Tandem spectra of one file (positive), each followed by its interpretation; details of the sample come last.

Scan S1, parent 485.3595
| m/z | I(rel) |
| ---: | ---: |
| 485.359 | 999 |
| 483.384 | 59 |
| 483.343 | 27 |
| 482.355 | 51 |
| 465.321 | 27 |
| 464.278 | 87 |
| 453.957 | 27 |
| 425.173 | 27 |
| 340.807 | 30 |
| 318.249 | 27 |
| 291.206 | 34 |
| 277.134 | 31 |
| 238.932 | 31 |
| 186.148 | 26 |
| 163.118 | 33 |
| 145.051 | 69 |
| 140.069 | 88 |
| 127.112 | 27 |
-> No annotation. It comes off at 10.3 min.

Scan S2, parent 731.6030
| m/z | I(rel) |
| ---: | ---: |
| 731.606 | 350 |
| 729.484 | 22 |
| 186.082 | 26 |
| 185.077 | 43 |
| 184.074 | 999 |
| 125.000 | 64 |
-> SM 36:1;O2, C41H83N2O6P, [M+H]+; sphingomyelin by its class-specific fragments. It comes off at 10.5 min.
Peak formulas, by exact mass: 125.000 C2H6O4P+ | 731.606 C41H84N2O6P+ precursor

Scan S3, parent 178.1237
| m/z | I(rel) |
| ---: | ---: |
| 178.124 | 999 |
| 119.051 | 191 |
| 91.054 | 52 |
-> Composition C11H16NO+; not identified further. It comes off at 11.3 min.
Ranked candidates for C11H16NO [M]+: 28% trimethyl(phenacyl)azanium, C[N+](C)(C)CC(=O)c1ccccc1 | 18% (2-formylphenyl)methyl-trimethylazanium, C[N+](C)(C)Cc1ccccc1C=O | 13% [(E)-2-(4-hydroxyphenyl)ethenyl]-trimethylazanium, C[N+](C)(C)C=Cc1ccc(O)cc1 | 5% trimethyl-(4-methylbenzoyl)azanium, Cc1ccc(C(=O)[N+](C)(C)C)cc1 | 36% none of these
Peak formulas, by exact mass: 91.054 C7H7+ (loss of C4H9NO) | 119.051 C8H7O+ (loss of C3H9N) | 178.124 C11H16NO+ precursor

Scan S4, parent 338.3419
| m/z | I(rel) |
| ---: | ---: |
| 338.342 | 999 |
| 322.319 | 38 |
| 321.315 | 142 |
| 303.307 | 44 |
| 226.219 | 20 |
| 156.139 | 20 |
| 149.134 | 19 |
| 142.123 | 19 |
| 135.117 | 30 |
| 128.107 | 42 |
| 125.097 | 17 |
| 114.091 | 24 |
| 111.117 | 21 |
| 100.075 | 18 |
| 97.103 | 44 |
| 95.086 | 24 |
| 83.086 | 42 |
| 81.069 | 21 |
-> FA 22:1 amide, C22H43NO, [M+H]+ (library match). The chain is known only by its carbons and double bonds. It comes off at 11.4 min.
Peak formulas, by exact mass: 81.069 C6H9+ | 83.086 C6H11+ | 95.086 C7H11+ | 97.103 C7H13+ | 100.075 C5H10NO+ | 111.117 C8H15+ | 114.091 C6H12NO+ | 125.097 C8H13O+ | 128.107 C7H14NO+ | 135.117 C10H15+ | 142.123 C8H16NO+ | 149.134 C11H17+ | 156.139 C9H18NO+ | 226.219 C14H28NO+ | 303.307 C22H39+ (loss of H2O + NH3) | 321.315 C22H41O+ (loss of NH3) | 338.342 C22H44NO+ precursor

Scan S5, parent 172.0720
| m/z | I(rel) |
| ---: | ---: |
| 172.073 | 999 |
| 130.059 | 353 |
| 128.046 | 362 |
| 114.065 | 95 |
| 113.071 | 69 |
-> Metronidazole, Cc1ncc([N+](=O)[O-])n1CCO; C6H9N3O3, [M+H]+. No standard was run. It comes off at 12.3 min.
Ranked candidates for C6H9N3O3 [M+H]+: 96% Metronidazole, Cc1ncc([N+](=O)[O-])n1CCO | 4% none of these
Peak formulas, by exact mass: 113.071 C5H9N2O+ (loss of CHNO2) | 114.065 C4H8N3O+ (loss of C2H2O2) | 128.046 C4H6N3O2+ (loss of C2H4O) | 172.073 C6H10N3O3+ precursor

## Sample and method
Source: Mus musculus
MS platform: maXis
Preparation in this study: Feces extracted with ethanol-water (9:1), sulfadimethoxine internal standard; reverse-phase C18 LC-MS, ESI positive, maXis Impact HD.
This injection: strain: C57Bl/6; material: feces; time: 11 months; method: reverse phase C18, ESI positive, maXis Impact HD; antibiotics: ampicillin, vancomycin, neomycin, metronidazole; treatment: high-fat diet; extract: ethanol-water (9:1); genotype: Cd8a knockout; health: NASH, obesity, HCC,CD8KO, ABX
Study: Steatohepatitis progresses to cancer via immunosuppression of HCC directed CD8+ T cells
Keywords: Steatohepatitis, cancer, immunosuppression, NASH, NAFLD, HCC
